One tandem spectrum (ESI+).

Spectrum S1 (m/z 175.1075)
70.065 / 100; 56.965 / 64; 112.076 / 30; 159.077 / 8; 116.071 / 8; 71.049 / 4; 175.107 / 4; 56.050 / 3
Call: C7H15N2O3+; most likely C7H14N2O3 as [M+H]+. No structure assigned. Class: Carboxylic acids and derivatives. Estimated probability 0.95. RT = 1.3 min.
Peak assignments: 175.107 = C7H15N2O3+ precursor | 159.077 = C6H11N2O3+ loss of CH4 | 116.071 = C5H10NO2+ loss of C2H5NO | 112.076 = C6H10NO+ loss of CH5NO2 | 71.049 = C4H7O+ | 70.065 = C4H8N+

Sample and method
Organism or sample type: Homo sapiens
Mass spectrometer: Q Exactive
Study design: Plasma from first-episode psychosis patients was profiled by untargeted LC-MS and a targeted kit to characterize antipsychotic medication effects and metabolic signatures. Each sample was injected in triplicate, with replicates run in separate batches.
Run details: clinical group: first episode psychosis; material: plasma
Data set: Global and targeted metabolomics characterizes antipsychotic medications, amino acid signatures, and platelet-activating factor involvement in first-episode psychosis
